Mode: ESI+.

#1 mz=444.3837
91.867|28
150.092|190 C9H12NO+
151.099|46
154.086|27
180.102|21
372.223|21
416.389|999 C28H50NO+ loss of CO
444.384|160 precursor
Best ion formula, uncertain: C29H50NO2+. Another ion of the same compound would help confirm this. Estimated probability 0.89. Eluted at 9.1 min.

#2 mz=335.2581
67.055|210 C5H7+
81.070|321 C6H9+
93.070|203 C7H9+
95.085|319 C7H11+
107.085|173 C8H11+
109.101|176 C8H13+
165.127|415 C11H17O+ loss of C10H18O2
179.143|243 C12H19O+ loss of C9H16O2
303.232|174 C20H31O2+ loss of CH4O
335.258|999 precursor
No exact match. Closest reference: FA 18:3 methyl ester ([M+H]+ 293.2475), shifted by +42.0106 (+C2H2O). That gives C21H34O3 ([M+H]+). The formula is firmer than the structure. Eluted at 7.4 min.

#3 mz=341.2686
69.070|357 C5H9+
81.070|537 C6H9+
83.086|362 C6H11+
95.086|524 C7H11+
119.086|696 C9H11+
133.101|651
147.117|340
231.211|433 C17H27+ loss of C3H10O4
245.226|999 C18H29+ loss of C2H8O4
291.232|472 C19H31O2+ loss of CH6O2
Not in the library, but it fragments like Nephromopsic acid (CCCCCCCCCCCCCC1OC(=O)C(C)C1C(=O)O) offset by +14.0157 = +CH2. So [M+H]+ of C20H36O4. Reads as one more CH2 (methylated form or homolog). Treat the relationship as a lead only. Eluted at 7.5 min.

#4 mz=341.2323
69.070|625 C5H9+
81.070|671 C6H9+
83.086|616 C6H11+
95.086|587 C7H11+
97.101|531 C7H13+
119.085|671 C9H11+
133.101|687
147.117|482
165.091|507 C10H13O2+ loss of C9H20O3
217.195|999 C16H25+ loss of C3H8O5
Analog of Acaranoic acid (CCCCCCCCCCC1CC(C(=O)O)C(C)C(=O)O1); mass difference +42.0106, +C2H2O. Ion C19H33O5+, neutral C19H32O5. Most simply an acetyl group added, position undetermined. Treat the relationship as a lead only. Eluted at 7.6 min.

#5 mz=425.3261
69.070|220 C5H9+
81.070|106 C6H9+
83.086|89 C6H11+
93.070|52 C7H9+
95.086|119 C7H11+
105.070|50 C8H9+
109.101|67 C8H13+
119.086|53 C9H11+
161.133|64 C12H17+
425.325|999 precursor
The ion is C25H45O5+. Estimated probability 0.95. Eluted at 8.3 min.

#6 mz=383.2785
69.070|333 C5H9+
81.070|713 C6H9+
83.086|354 C6H11+
95.085|655 C7H11+
97.101|317 C7H13+
109.101|410 C8H13+
119.085|506 C9H11+
133.101|524
245.226|999 C18H29+ loss of C4H10O5
263.237|384 C18H31O+ loss of C4H8O4
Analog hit: Neodihydroprotolichesterinic acid | CC1C(=O)OC(CCCCCCCCCC(C)(C)C)C1C(=O)O | [M+H]+ | delta +56.0262 | +C3H4O. So [M+H]+ of C22H38O5. The formula is firmer than the structure. Eluted at 8.1 min.

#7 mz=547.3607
67.055|42 C5H7+
69.070|46 C5H9+
81.070|54 C6H9+
91.869|49
95.086|58 C7H11+
107.086|49 C8H11+
211.094|528 C9H16NaO4+
267.120|58 C12H20NaO5+
337.273|127 C21H37O3+
547.360|999 precursor
Likely formula C30H52O7 ([M+Na]+, ion C30H52NaO7+). Estimated probability 0.96. Eluted at 8.1 min.

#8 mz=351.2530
57.070|254
67.055|156 C5H7+
81.070|157 C6H9+
85.065|191
93.070|144 C7H9+
95.085|130 C7H11+
107.086|154 C8H11+
235.169|999 C15H23O2+ loss of C6H12O2
319.227|198
351.252|313 precursor
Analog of FA 18:3;O; mass difference +56.0262, +C3H4O. Likely C21H34O4, observed as [M+H]+. The formula is firmer than the structure. Eluted at 8.0 min.

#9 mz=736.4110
55.055|75 C4H7+
73.065|999 C4H9O+
119.070|76 C5H11O3+
145.122|745 C8H17O2+
173.117|73 C9H17O3+
191.128|124 C9H19O4+
201.112|418 C10H17O4+
219.123|134 C10H19O5+
301.164|245 C15H25O6+
319.175|78 C15H27O7+
Likely formula C35H58O15 ([M+NH4]+, ion C35H62NO15+). Likely class: Carboxylic acids and derivatives. Estimated probability 0.91. Eluted at 7.8 min.
Possible structures for C35H58O15 [M+NH4]+ (probability): CC(C)C(O)C(=O)OC(C(=O)OC(C(=O)OC(C(=O)OC(C(=O)OC(C(=O)OC(C(=O)O)C(C)C)C(C)C)C(C)C)C(C)C)C(C)C)C(C)C (in silico) (0.22); other (0.78)

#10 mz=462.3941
69.070|70 C5H9+
83.086|71 C6H11+
138.091|83 C8H12NO+
139.075|120 C8H11O2+
154.086|351 C8H12NO2+
180.102|223 C10H14NO2+
182.081|172 C9H12NO3+
417.373|70 C28H49O2+ loss of CH3NO
444.383|999 C29H50NO2+ loss of H2O
462.394|302 precursor
The ion is C29H52NO3+. Estimated probability 0.92. Eluted at 9.1 min.

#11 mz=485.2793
57.070|53 C4H9+
69.070|344 C5H9+
81.070|58 C6H9+
83.086|152 C6H11+
107.086|48 C8H11+
121.101|42
145.101|41
151.073|53 C7H12NaO2+
449.303|279 C28H42NaO3+ loss of HCl
485.279|999 precursor
Likely formula C28H43ClO3 ([M+Na]+, ion C28H43ClNaO3+). Likely class: Steroids and steroid derivatives. Estimated probability 0.97. Eluted at 8.1 min.
Possible structures for C28H43ClO3 [M+Na]+ (probability): Yonarasterol G, CC(C)C(C)C=CC(C)C1CCC2C3CC(Cl)C4(O)CC=CC(=O)C4(C)C3C(O)CC12C (0.19); other (0.81)

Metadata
Source given for the study: environmental samples
Acquired on: Q Exactive
Study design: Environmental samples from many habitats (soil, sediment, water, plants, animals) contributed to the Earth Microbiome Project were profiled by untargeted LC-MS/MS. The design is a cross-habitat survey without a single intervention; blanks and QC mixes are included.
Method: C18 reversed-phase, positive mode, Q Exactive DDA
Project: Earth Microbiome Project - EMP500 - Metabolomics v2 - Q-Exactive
